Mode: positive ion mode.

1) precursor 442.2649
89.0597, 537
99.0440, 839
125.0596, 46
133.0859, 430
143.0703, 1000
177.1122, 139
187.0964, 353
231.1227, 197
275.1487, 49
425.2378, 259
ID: Fragment formulas: 143.0703 C7H11O3+, 133.0859 C6H13O3+, 99.0440 C5H7O2+, 89.0597 C4H9O2+. C19H40NO10+; most likely C19H36O10 as [M+NH4]+. No structure assigned. RT 155 s.

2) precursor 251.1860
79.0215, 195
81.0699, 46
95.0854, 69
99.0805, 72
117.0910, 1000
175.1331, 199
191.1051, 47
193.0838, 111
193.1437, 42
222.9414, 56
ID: Fragments: 175.1331 C9H19O3+, 117.0910 C6H13O2+. C12H27O5+; most likely C12H26O5 as [M+H]+. No structure assigned. Class: Organooxygen compounds. RT 156 s.
Structure candidates for C12H26O5 [M+H]+, most likely first: CC(O)COCC(C)OC(C)COCC(C)O, p=0.29 | Tetrapropylene glycol, CC(O)COC(C)COC(C)COC(C)CO, p=0.18 | CC(O)COC(C)COCC(C)OCC(C)O, p=0.17 | 1-[2-[2-(2-hydroxypropoxy)propoxy]propoxy]propan-2-ol, CC(O)COCC(C)OCC(C)OCC(C)O, p=0.09 | 3-[3-[3-(3-hydroxypropoxy)propoxy]propoxy]propan-1-ol, OCCCOCCCOCCCOCCCO, p=0.09 | something else, p=0.18

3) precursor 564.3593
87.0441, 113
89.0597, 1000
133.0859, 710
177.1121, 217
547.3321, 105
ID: Assigned ions: 547.3321 C24H51O13+, 177.1121 C8H17O4+, 133.0859 C6H13O3+, 89.0597 C4H9O2+, 87.0441 C4H7O2+. Putatively dodecaethylene glycol (C24H50O13, [M+NH4]+): OCCOCCOCCOCCOCCOCCOCCOCCOCCOCCOCCOCCO Regioisomers cannot be ruled out by MS2. Compound class: Organic oxygen compounds > Organooxygen compounds. RT 157 s.

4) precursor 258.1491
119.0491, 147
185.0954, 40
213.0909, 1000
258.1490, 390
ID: Main product ions: 213.0909 C14H13O2+, 185.0954 C13H13O+, 119.0491 C8H7O+. Composition C16H20NO2+; not identified further. Class: Benzene and substituted derivatives. RT 158 s.

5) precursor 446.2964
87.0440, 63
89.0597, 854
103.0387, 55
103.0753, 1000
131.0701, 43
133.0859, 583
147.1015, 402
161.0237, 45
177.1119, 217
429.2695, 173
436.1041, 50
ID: Fragments: 103.0753 C5H11O2+, 89.0597 C4H9O2+. C19H44NO10+; most likely C19H40O10 as [M+NH4]+. No structure assigned. Class: Organooxygen compounds. RT 158 s.
Structure candidates for C19H40O10 [M+NH4]+, most likely first: nonaethylene glycol monomethyl ether, COCCOCCOCCOCCOCCOCCOCCOCCOCCO, p=0.50 | something else, p=0.50

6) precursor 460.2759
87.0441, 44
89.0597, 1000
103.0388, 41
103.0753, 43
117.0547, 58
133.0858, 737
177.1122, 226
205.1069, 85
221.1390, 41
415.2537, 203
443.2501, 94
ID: Fragments: 415.2537 C18H39O10+, 177.1122 C8H17O4+, 133.0858 C6H13O3+, 89.0597 C4H9O2+. C19H42NO11+; most likely C19H38O11 as [M+NH4]+. No structure assigned. Class: Carboxylic acids and derivatives. RT 158 s.
Structure candidates for C19H38O11 [M+NH4]+, most likely first: O=COCCOCCOCCOCCOCCOCCOCCOCCOCCO (in silico), p=0.18 | O=C(O)CCOCCOCCOCCOCCOCCOCCOCCOCCO, p=0.12 | something else, p=0.70

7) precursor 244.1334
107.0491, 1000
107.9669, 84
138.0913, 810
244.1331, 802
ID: Peaks explained: 138.0913 C8H12NO+, 107.0491 C7H7O+. C15H18NO2+; most likely C15H17NO2 as [M+H]+. No structure assigned. RT 158 s.
Structure candidates for C15H17NO2 [M+H]+, most likely first: 2-[[(2-hydroxyphenyl)methyl-methylamino]methyl]phenol, CN(Cc1ccccc1O)Cc1ccccc1O, p=0.45 | something else, p=0.55

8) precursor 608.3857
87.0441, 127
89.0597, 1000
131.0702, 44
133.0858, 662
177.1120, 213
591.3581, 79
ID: Main product ions: 133.0858 C6H13O3+, 89.0597 C4H9O2+. C26H54O14, [M+NH4]+: HO-PEG13-OH or an isomer (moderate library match). C(COCCOCCOCCOCCOCCOCCOCCOCCO)OCCOCCOCCOCCO. RT 159 s.

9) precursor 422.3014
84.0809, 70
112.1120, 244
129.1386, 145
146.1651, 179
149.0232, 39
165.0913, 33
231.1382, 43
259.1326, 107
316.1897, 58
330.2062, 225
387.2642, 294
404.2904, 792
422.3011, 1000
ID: Fragment formulas: 404.2904 C23H38N3O3+, 387.2642 C23H35N2O3+, 330.2062 C20H28NO3+, 112.1120 C7H14N+. Tentative composition C23H40N3O4+. RT 160 s.

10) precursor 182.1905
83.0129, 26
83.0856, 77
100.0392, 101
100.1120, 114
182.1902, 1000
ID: Fragments: 100.1120 C6H14N+, 83.0856 C6H11+. Composition C12H24N+; not identified further. RT 160 s.

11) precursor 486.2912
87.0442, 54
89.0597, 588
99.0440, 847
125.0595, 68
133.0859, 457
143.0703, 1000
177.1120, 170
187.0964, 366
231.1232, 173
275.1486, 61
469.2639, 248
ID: Peaks explained: 143.0703 C7H11O3+, 133.0859 C6H13O3+, 99.0440 C5H7O2+, 89.0597 C4H9O2+. C21H44NO11+; most likely C21H40O11 as [M+NH4]+. No structure assigned. RT 160 s.
Structure candidates for C21H40O11 [M+NH4]+, most likely first: CC(=O)CCC(=O)OCCOCCOCCOCCOCCOCCOCCOCCO (in silico), p=0.15 | C=CC(=O)OCCOCCOCCOCCOCCOCCOCCOCCOCCO, p=0.03 | something else, p=0.82

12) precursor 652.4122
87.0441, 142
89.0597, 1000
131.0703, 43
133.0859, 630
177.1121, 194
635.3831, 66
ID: Fragments: 177.1121 C8H17O4+, 133.0859 C6H13O3+, 131.0703 C6H11O3+, 89.0597 C4H9O2+, 87.0441 C4H7O2+. [M+NH4]+ of C28H58O15. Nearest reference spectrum HO-PEG14-OH, OCCOCCOCCOCCOCCOCCOCCOCCOCCOCCOCCOCCOCCOCCO; the fit is partial, so an isomer is as likely. RT 162 s.

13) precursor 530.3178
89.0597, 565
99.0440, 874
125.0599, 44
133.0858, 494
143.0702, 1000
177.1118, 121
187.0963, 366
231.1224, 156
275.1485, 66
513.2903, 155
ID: Assigned ions: 143.0702 C7H11O3+, 99.0440 C5H7O2+. C23H48NO12+; most likely C23H44O12 as [M+NH4]+. No structure assigned. RT 162 s.
Structure candidates for C23H44O12 [M+NH4]+, most likely first: C=CC(=O)OCCOCCOCCOCCOCCOCCOCCOCCOCCOCCO, p=0.24 | COC(=O)C(C)=COCCOCCOCCOCCOCCOCCOCCOCCOCCO, p=0.05 | CC(=O)CCC(=O)OCCOCCOCCOCCOCCOCCOCCOCCOCCO (in silico), p=0.05 | something else, p=0.66

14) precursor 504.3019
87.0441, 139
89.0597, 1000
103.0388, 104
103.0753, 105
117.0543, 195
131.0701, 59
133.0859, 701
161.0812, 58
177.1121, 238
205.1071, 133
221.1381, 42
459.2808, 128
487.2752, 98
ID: Fragment formulas: 133.0859 C6H13O3+, 89.0597 C4H9O2+. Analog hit: undecaethylene glycol | OCCOCCOCCOCCOCCOCCOCCOCCOCCOCCOCCO | [M+NH4]+ | delta -16.0313 | -CH4. Likely C21H42O12, observed as [M+NH4]+. The formula is firmer than the structure. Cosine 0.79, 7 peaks. RT 163 s.

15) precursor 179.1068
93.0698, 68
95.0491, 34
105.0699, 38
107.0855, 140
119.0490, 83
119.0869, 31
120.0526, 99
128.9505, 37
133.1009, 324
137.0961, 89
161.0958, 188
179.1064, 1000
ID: Fragment formulas: 161.0958 C11H13O+, 137.0961 C9H13O+, 133.1009 C10H13+, 119.0490 C8H7O+, 107.0855 C8H11+, 93.0698 C7H9+. Composition C11H15O2+; not identified further. RT 165 s.

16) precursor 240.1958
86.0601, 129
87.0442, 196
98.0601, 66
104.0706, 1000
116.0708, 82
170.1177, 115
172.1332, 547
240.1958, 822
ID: Peaks explained: 172.1332 C9H18NO2+, 104.0706 C4H10NO2+. C14H26NO2+; most likely C14H25NO2 as [M+H]+. No structure assigned. RT 167 s.
Structure candidates for C14H25NO2 [M+H]+, most likely first: CC(C)=CCN(CC=C(C)C)CCCC(=O)O (in silico), p=0.11 | something else, p=0.89

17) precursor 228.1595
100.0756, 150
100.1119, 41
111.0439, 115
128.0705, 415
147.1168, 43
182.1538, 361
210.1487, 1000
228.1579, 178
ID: Fragment formulas: 210.1487 C12H20NO2+, 128.0705 C6H10NO2+. C12H22NO3+; most likely C12H21NO3 as [M+H]+. No structure assigned. Class: Fatty Acyls. RT 179 s.
Structure candidates for C12H21NO3 [M+H]+, most likely first: 6-(cyclohexylamino)-6-oxohexanoic acid, O=C(O)CCCCC(=O)NC1CCCCC1, p=0.24 | something else, p=0.76

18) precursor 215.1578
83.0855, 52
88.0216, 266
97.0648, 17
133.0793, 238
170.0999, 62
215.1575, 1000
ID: Peaks explained: 170.0999 C9H16NS+, 133.0793 C5H13N2S+, 88.0216 C3H6NS+. C11H23N2S+; most likely C11H22N2S as [M+H]+. No structure assigned. Class: Thioureas. RT 180 s.
Structure candidates for C11H22N2S [M+H]+, most likely first: CCN(C(=S)N(C)C)C1CCCCC1 (in silico), p=0.15 | something else, p=0.85

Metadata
Source: Tunicata
Instrument: Q Exactive
Preparation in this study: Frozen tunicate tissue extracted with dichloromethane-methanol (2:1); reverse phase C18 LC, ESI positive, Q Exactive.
Material: tunicate tissue
Method: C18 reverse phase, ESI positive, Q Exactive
Strain: Didemnum sp - Yellow
Extract: dichloromethane-methanol (2:1)
Project: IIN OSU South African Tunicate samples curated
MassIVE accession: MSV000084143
